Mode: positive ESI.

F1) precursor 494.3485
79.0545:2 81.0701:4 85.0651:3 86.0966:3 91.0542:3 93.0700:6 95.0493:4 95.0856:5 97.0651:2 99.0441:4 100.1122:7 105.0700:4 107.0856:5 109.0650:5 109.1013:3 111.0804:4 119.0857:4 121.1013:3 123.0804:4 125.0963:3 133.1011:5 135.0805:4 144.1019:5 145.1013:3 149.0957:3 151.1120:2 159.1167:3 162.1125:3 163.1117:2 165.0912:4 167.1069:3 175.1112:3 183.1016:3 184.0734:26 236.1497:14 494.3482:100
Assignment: lyso-DGTS or lyso-DGTA betaine lipid; LDGTS 18:4; C28H47NO6; [M+H]+. Observed at 588 s.
Assigned peaks: 79.0545 C6H7+; 81.0701 C6H9+; 85.0651 C5H9O+; 91.0542 C7H7+; 93.0700 C7H9+; 95.0493 C6H7O+; 95.0856 C7H11+; 97.0651 C6H9O+; 99.0441 C5H7O2+; 100.1122 C6H14N+; 105.0700 C8H9+; 107.0856 C8H11+; 109.0650 C7H9O+; 109.1013 C8H13+; 111.0804 C7H11O+; 119.0857 C9H11+; 125.0963 C8H13O+; 135.0805 C9H11O+; 144.1019 C7H14NO2+; 145.1013 C11H13+; 149.0957 C10H13O+; 151.1120 C10H15O+; 159.1167 C12H15+; 162.1125 C7H16NO3+; 163.1117 C11H15O+; 165.0912 C10H13O2+; 167.1069 C10H15O2+; 175.1112 C12H15O+; 183.1016 C10H15O3+; 236.1497 C10H22NO5+; 494.3482 precursor

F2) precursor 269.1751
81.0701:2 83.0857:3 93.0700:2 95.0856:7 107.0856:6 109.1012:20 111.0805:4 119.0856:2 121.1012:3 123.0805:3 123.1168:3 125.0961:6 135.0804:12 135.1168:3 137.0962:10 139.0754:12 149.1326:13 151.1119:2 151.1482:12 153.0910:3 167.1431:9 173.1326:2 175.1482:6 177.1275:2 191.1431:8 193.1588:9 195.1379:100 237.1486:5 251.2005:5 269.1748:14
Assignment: Likely formula C15H24O4 ([M+H]+, ion C15H25O4+). Confidence 0.91. Observed at 590 s.
Assigned peaks: 95.0856 C7H11+; 107.0856 C8H11+; 109.1012 C8H13+; 111.0805 C7H11O+; 125.0961 C8H13O+; 135.0804 C9H11O+; 137.0962 C9H13O+; 139.0754 C8H11O2+; 149.1326 C11H17+; 151.1482 C11H19+; 167.1431 C11H19O+; 175.1482 C13H19+; 191.1431 C13H19O+; 193.1588 C13H21O+; 195.1379 C12H19O2+; 237.1486 C14H21O3+; 269.1748 precursor

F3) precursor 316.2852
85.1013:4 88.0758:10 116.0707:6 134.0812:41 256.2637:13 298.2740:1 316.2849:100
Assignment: Likely formula C18H37NO3 ([M+H]+, ion C18H38NO3+). Confidence 0.74. Observed at 590 s.
Assigned peaks: 85.1013 C6H13+; 88.0758 C4H10NO+; 116.0707 C5H10NO2+; 134.0812 C5H12NO3+; 256.2637 C16H34NO+; 316.2849 precursor

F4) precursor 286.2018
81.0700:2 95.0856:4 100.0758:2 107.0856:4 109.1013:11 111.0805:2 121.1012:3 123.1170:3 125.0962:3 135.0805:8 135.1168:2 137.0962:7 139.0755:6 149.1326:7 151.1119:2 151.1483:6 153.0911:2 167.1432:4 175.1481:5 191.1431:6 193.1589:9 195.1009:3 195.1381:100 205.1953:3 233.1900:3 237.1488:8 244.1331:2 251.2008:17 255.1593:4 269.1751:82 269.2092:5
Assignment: Ion formula C15H28NO4+; adduct and structure open. Confidence 1.00. Observed at 590 s.
Assigned peaks: 95.0856 C7H11+; 109.1013 C8H13+; 135.0805 C9H11O+; 137.0962 C9H13O+; 139.0755 C8H11O2+; 149.1326 C11H17+; 151.1483 C11H19+; 167.1432 C11H19O+; 175.1481 C13H19+; 191.1431 C13H19O+; 193.1589 C13H21O+; 195.1381 C12H19O2+; 237.1488 C14H21O3+; 269.1751 C15H25O4+

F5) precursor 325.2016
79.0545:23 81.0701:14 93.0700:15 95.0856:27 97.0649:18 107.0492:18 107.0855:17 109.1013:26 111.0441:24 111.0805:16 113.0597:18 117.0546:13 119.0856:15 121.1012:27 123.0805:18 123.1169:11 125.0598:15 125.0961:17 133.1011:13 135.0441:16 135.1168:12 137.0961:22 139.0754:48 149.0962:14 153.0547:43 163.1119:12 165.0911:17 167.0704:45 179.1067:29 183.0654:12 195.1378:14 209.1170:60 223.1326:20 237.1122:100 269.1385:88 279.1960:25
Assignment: Best ion formula, uncertain: C18H29O5+. Confidence 0.75. Observed at 592 s.
Assigned peaks: 79.0545 C6H7+; 81.0701 C6H9+; 93.0700 C7H9+; 95.0856 C7H11+; 97.0649 C6H9O+; 107.0492 C7H7O+; 107.0855 C8H11+; 109.1013 C8H13+; 111.0441 C6H7O2+; 111.0805 C7H11O+; 113.0597 C6H9O2+; 117.0546 C5H9O3+; 119.0856 C9H11+; 123.1169 C9H15+; 125.0598 C7H9O2+; 125.0961 C8H13O+; 135.0441 C8H7O2+; 135.1168 C10H15+; 137.0961 C9H13O+; 139.0754 C8H11O2+; 149.0962 C10H13O+; 153.0547 C8H9O3+; 163.1119 C11H15O+; 165.0911 C10H13O2+; 167.0704 C9H11O3+; 179.1067 C11H15O2+; 183.0654 C9H11O4+; 195.1378 C12H19O2+; 209.1170 C12H17O3+; 223.1326 C13H19O3+; 237.1122 C13H17O4+; 269.1385 C14H21O5+; 279.1960 C17H27O3+

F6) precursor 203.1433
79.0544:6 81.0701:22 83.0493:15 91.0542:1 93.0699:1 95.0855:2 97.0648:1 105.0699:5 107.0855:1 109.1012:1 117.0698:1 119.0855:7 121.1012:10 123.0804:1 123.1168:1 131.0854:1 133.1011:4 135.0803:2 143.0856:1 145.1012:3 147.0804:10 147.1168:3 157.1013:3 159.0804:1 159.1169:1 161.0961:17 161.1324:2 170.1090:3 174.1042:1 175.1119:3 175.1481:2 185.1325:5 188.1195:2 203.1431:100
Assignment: Ion formula C14H19O+; adduct and structure open. Confidence 1.00. Observed at 594 s.
Assigned peaks: 79.0544 C6H7+; 81.0701 C6H9+; 83.0493 C5H7O+; 91.0542 C7H7+; 93.0699 C7H9+; 95.0855 C7H11+; 105.0699 C8H9+; 107.0855 C8H11+; 109.1012 C8H13+; 119.0855 C9H11+; 135.0803 C9H11O+; 143.0856 C11H11+; 145.1012 C11H13+; 147.0804 C10H11O+; 147.1168 C11H15+; 157.1013 C12H13+; 161.0961 C11H13O+; 161.1324 C12H17+; 170.1090 C13H14+•; 175.1119 C12H15O+; 175.1481 C13H19+; 185.1325 C14H17+; 203.1431 precursor

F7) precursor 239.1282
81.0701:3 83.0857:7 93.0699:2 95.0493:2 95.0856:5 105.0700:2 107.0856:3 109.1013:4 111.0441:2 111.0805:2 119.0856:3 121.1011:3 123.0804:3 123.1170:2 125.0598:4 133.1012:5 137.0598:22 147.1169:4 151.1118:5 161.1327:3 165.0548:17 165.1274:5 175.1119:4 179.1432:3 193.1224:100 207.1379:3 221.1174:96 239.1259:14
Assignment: Likely formula C13H18O4 ([M+H]+, ion C13H19O4+). Confidence 0.96. Observed at 596 s.
Assigned peaks: 83.0857 C6H11+; 95.0856 C7H11+; 125.0598 C7H9O2+; 137.0598 C8H9O2+; 147.1169 C11H15+; 151.1118 C10H15O+; 165.0548 C9H9O3+; 165.1274 C11H17O+; 175.1119 C12H15O+; 193.1224 C12H17O2+; 221.1174 C13H17O3+; 239.1259 precursor

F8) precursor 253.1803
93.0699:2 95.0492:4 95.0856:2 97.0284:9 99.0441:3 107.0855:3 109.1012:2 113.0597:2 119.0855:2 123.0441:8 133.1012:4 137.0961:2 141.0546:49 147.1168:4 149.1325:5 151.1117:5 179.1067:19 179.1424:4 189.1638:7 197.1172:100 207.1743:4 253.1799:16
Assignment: Likely formula C15H24O3 ([M+H]+, ion C15H25O3+). Confidence 0.95. Observed at 597 s.
Assigned peaks: 97.0284 C5H5O2+; 123.0441 C7H7O2+; 141.0546 C7H9O3+; 149.1325 C11H17+; 151.1117 C10H15O+; 179.1067 C11H15O2+; 189.1638 C14H21+; 197.1172 C11H17O3+; 253.1799 precursor

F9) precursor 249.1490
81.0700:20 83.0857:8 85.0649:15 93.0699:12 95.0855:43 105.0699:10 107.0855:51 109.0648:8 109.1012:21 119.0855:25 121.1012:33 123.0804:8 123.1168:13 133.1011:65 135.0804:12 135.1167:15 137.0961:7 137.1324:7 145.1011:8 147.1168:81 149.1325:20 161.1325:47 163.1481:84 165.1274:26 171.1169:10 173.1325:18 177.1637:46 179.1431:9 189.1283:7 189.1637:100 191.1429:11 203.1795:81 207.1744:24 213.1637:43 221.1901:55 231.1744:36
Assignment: Ion formula C15H21O3+; adduct and structure open. Confidence 0.94. Observed at 598 s.
Assigned peaks: 81.0700 C6H9+; 83.0857 C6H11+; 85.0649 C5H9O+; 93.0699 C7H9+; 95.0855 C7H11+; 105.0699 C8H9+; 107.0855 C8H11+; 109.0648 C7H9O+; 109.1012 C8H13+; 119.0855 C9H11+; 123.1168 C9H15+; 135.0804 C9H11O+; 135.1167 C10H15+; 137.0961 C9H13O+; 137.1324 C10H17+; 145.1011 C11H13+; 147.1168 C11H15+; 149.1325 C11H17+; 161.1325 C12H17+; 163.1481 C12H19+; 165.1274 C11H17O+; 171.1169 C13H15+; 173.1325 C13H17+; 177.1637 C13H21+; 179.1431 C12H19O+; 189.1283 C13H17O+; 191.1429 C13H19O+

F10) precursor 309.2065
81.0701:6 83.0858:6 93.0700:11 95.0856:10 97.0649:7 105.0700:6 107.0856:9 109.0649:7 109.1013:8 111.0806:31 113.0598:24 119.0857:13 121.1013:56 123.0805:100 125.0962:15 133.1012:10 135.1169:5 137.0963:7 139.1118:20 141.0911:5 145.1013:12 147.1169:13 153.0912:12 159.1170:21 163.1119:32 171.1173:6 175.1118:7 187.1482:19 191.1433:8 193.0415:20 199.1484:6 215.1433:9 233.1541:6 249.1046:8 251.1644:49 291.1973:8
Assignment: Ion formula C18H29O4+; adduct and structure open. Confidence 0.98. Observed at 599 s.
Assigned peaks: 81.0701 C6H9+; 83.0858 C6H11+; 93.0700 C7H9+; 95.0856 C7H11+; 97.0649 C6H9O+; 105.0700 C8H9+; 107.0856 C8H11+; 109.0649 C7H9O+; 109.1013 C8H13+; 111.0806 C7H11O+; 113.0598 C6H9O2+; 119.0857 C9H11+; 125.0962 C8H13O+; 135.1169 C10H15+; 137.0963 C9H13O+; 139.1118 C9H15O+; 141.0911 C8H13O2+; 145.1013 C11H13+; 147.1169 C11H15+; 153.0912 C9H13O2+; 159.1170 C12H15+; 163.1119 C11H15O+; 175.1118 C12H15O+; 187.1482 C14H19+; 191.1433 C13H19O+; 199.1484 C15H19+; 215.1433 C15H19O+; 233.1541 C15H21O2+; 251.1644 C15H23O3+

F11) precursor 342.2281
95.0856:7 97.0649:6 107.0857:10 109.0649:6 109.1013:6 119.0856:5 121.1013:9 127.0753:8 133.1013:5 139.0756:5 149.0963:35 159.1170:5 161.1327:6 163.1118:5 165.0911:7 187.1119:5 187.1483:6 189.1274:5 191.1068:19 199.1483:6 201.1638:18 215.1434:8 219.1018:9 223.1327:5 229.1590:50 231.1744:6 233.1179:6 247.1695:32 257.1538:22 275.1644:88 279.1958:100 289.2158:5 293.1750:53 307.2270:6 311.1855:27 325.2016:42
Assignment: Ion formula C18H32NO5+; adduct and structure open. Confidence 1.00. Observed at 602 s.
Assigned peaks: 95.0856 C7H11+; 97.0649 C6H9O+; 107.0857 C8H11+; 109.0649 C7H9O+; 109.1013 C8H13+; 119.0856 C9H11+; 127.0753 C7H11O2+; 139.0756 C8H11O2+; 149.0963 C10H13O+; 159.1170 C12H15+; 161.1327 C12H17+; 163.1118 C11H15O+; 165.0911 C10H13O2+; 187.1119 C13H15O+; 187.1483 C14H19+; 199.1483 C15H19+; 201.1638 C15H21+; 215.1434 C15H19O+; 223.1327 C13H19O3+; 229.1590 C16H21O+; 231.1744 C16H23O+; 247.1695 C16H23O2+; 257.1538 C17H21O2+; 275.1644 C17H23O3+; 279.1958 C17H27O3+; 293.1750 C17H25O4+; 311.1855 C17H27O5+; 325.2016 C18H29O5+

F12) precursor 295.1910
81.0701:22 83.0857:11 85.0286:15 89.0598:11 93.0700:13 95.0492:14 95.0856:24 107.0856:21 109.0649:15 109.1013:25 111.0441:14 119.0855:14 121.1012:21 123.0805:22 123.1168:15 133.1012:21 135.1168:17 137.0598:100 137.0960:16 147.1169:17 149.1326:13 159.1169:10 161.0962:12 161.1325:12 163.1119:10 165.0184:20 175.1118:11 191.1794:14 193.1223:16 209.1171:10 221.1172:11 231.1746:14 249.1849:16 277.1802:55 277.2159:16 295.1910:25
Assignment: Ion formula C17H27O4+; adduct and structure open. Confidence 0.99. Observed at 602 s.
Assigned peaks: 81.0701 C6H9+; 83.0857 C6H11+; 85.0286 C4H5O2+; 93.0700 C7H9+; 95.0492 C6H7O+; 95.0856 C7H11+; 107.0856 C8H11+; 109.0649 C7H9O+; 109.1013 C8H13+; 111.0441 C6H7O2+; 119.0855 C9H11+; 123.1168 C9H15+; 135.1168 C10H15+; 137.0598 C8H9O2+; 137.0960 C9H13O+; 147.1169 C11H15+; 149.1326 C11H17+; 159.1169 C12H15+; 161.0962 C11H13O+; 161.1325 C12H17+; 163.1119 C11H15O+; 175.1118 C12H15O+; 191.1794 C14H23+; 193.1223 C12H17O2+; 209.1171 C12H17O3+; 221.1172 C13H17O3+; 231.1746 C16H23O+; 249.1849 C16H25O2+; 277.1802 C17H25O3+; 295.1910 precursor

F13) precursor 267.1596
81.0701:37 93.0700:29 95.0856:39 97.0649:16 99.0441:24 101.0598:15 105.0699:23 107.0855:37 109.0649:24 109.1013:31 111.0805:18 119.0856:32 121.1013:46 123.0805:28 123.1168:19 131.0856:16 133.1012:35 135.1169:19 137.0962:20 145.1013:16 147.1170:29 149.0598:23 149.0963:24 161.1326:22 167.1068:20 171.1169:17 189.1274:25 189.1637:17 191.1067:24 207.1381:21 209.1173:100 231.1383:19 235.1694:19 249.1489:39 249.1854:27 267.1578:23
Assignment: Ion formula C15H23O4+; adduct and structure open. Confidence 1.00. Observed at 603 s.
Assigned peaks: 81.0701 C6H9+; 93.0700 C7H9+; 95.0856 C7H11+; 97.0649 C6H9O+; 99.0441 C5H7O2+; 101.0598 C5H9O2+; 105.0699 C8H9+; 107.0855 C8H11+; 109.0649 C7H9O+; 109.1013 C8H13+; 111.0805 C7H11O+; 119.0856 C9H11+; 123.1168 C9H15+; 131.0856 C10H11+; 135.1169 C10H15+; 137.0962 C9H13O+; 145.1013 C11H13+; 147.1170 C11H15+; 149.0598 C9H9O2+; 149.0963 C10H13O+; 161.1326 C12H17+; 167.1068 C10H15O2+; 171.1169 C13H15+; 189.1274 C13H17O+; 189.1637 C14H21+; 191.1067 C12H15O2+; 207.1381 C13H19O2+; 209.1173 C12H17O3+; 231.1383 C15H19O2+; 249.1489 C15H21O3+; 267.1578 precursor

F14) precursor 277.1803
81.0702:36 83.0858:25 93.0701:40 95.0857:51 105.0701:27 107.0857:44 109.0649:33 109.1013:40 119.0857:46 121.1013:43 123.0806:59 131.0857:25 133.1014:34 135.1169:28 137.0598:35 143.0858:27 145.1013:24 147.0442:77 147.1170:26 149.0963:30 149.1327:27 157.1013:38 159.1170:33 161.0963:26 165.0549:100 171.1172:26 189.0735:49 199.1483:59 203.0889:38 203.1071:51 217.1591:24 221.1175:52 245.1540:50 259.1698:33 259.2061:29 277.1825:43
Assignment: Ion formula C17H25O3+; adduct and structure open. Confidence 1.00. Observed at 604 s.
Assigned peaks: 81.0702 C6H9+; 83.0858 C6H11+; 93.0701 C7H9+; 95.0857 C7H11+; 105.0701 C8H9+; 107.0857 C8H11+; 109.0649 C7H9O+; 109.1013 C8H13+; 119.0857 C9H11+; 131.0857 C10H11+; 135.1169 C10H15+; 137.0598 C8H9O2+; 143.0858 C11H11+; 145.1013 C11H13+; 147.0442 C9H7O2+; 147.1170 C11H15+; 149.0963 C10H13O+; 149.1327 C11H17+; 157.1013 C12H13+; 159.1170 C12H15+; 161.0963 C11H13O+; 165.0549 C9H9O3+; 171.1172 C13H15+; 199.1483 C15H19+; 203.1071 C13H15O2+; 217.1591 C15H21O+; 221.1175 C13H17O3+; 245.1540 C16H21O2+; 259.1698 C17H23O2+; 277.1825 precursor

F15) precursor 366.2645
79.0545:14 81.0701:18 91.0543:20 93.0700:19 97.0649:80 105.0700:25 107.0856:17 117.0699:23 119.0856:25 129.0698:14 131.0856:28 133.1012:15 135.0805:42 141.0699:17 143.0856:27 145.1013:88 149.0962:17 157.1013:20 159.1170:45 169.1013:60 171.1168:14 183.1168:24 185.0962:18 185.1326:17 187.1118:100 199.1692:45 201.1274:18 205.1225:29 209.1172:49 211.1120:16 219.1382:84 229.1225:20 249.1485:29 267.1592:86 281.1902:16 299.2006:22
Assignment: Ion formula C21H36NO4+; adduct and structure open. Confidence 0.98. Observed at 605 s.
Assigned peaks: 79.0545 C6H7+; 81.0701 C6H9+; 91.0543 C7H7+; 93.0700 C7H9+; 97.0649 C6H9O+; 105.0700 C8H9+; 107.0856 C8H11+; 117.0699 C9H9+; 119.0856 C9H11+; 129.0698 C10H9+; 131.0856 C10H11+; 135.0805 C9H11O+; 141.0699 C11H9+; 143.0856 C11H11+; 145.1013 C11H13+; 149.0962 C10H13O+; 157.1013 C12H13+; 159.1170 C12H15+; 169.1013 C13H13+; 171.1168 C13H15+; 183.1168 C14H15+; 185.0962 C13H13O+; 185.1326 C14H17+; 187.1118 C13H15O+; 199.1692 C12H23O2+; 201.1274 C14H17O+; 205.1225 C13H17O2+; 209.1172 C12H17O3+; 219.1382 C14H19O2+; 249.1485 C15H21O3+; 267.1592 C15H23O4+; 281.1902 C20H25O+; 299.2006 C20H27O2+

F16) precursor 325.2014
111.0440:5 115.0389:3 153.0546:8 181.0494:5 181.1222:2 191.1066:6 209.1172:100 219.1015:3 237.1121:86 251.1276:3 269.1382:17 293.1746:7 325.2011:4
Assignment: Best ion formula, uncertain: C18H29O5+. Confidence 0.84. Observed at 606 s.
Assigned peaks: 111.0440 C6H7O2+; 153.0546 C8H9O3+; 181.0494 C9H9O4+; 191.1066 C12H15O2+; 209.1172 C12H17O3+; 237.1121 C13H17O4+; 269.1382 C14H21O5+; 293.1746 C17H25O4+; 325.2011 precursor

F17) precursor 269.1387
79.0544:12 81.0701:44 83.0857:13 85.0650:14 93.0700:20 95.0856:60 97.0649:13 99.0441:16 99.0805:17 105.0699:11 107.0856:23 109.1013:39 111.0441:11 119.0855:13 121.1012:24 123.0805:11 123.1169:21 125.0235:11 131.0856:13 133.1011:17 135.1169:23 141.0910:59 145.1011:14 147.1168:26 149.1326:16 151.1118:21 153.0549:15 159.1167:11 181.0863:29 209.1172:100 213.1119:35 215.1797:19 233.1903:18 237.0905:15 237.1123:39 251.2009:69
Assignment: Likely formula C14H20O5 ([M+H]+, ion C14H21O5+). Confidence 0.93. Observed at 608 s.
Assigned peaks: 79.0544 C6H7+; 81.0701 C6H9+; 83.0857 C6H11+; 85.0650 C5H9O+; 93.0700 C7H9+; 95.0856 C7H11+; 97.0649 C6H9O+; 99.0441 C5H7O2+; 99.0805 C6H11O+; 105.0699 C8H9+; 107.0856 C8H11+; 109.1013 C8H13+; 111.0441 C6H7O2+; 119.0855 C9H11+; 123.1169 C9H15+; 125.0235 C6H5O3+; 131.0856 C10H11+; 135.1169 C10H15+; 141.0910 C8H13O2+; 145.1011 C11H13+; 147.1168 C11H15+; 149.1326 C11H17+; 151.1118 C10H15O+; 153.0549 C8H9O3+; 159.1167 C12H15+; 181.0863 C10H13O3+; 209.1172 C12H17O3+; 213.1119 C11H17O4+; 237.1123 C13H17O4+

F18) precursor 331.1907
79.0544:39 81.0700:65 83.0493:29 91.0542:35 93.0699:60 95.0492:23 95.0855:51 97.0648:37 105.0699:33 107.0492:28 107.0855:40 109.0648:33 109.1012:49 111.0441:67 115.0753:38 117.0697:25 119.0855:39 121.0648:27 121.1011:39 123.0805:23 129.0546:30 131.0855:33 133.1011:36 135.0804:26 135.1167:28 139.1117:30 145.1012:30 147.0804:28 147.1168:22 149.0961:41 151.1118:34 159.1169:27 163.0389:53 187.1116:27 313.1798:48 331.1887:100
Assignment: Ion formula C20H27O4+; adduct and structure open. Confidence 1.00. Observed at 612 s.
Assigned peaks: 79.0544 C6H7+; 81.0700 C6H9+; 83.0493 C5H7O+; 91.0542 C7H7+; 93.0699 C7H9+; 95.0492 C6H7O+; 95.0855 C7H11+; 97.0648 C6H9O+; 105.0699 C8H9+; 107.0492 C7H7O+; 107.0855 C8H11+; 109.0648 C7H9O+; 109.1012 C8H13+; 111.0441 C6H7O2+; 115.0753 C6H11O2+; 117.0697 C9H9+; 119.0855 C9H11+; 121.0648 C8H9O+; 129.0546 C6H9O3+; 131.0855 C10H11+; 135.0804 C9H11O+; 135.1167 C10H15+; 139.1117 C9H15O+; 145.1012 C11H13+; 147.0804 C10H11O+; 147.1168 C11H15+; 149.0961 C10H13O+; 151.1118 C10H15O+; 159.1169 C12H15+; 163.0389 C9H7O3+; 187.1116 C13H15O+; 313.1798 C20H25O3+; 331.1887 precursor

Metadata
Source given for the study: environmental samples
Mass spectrometer: Q Exactive
Preparation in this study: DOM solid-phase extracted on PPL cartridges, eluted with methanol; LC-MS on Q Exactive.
This injection: material: seawater dissolved organic matter (PPL extract); setting: water depth 2 m; extract: PPL solid-phase extraction, methanol
Study: DOM - Patagonia Fjord
Repository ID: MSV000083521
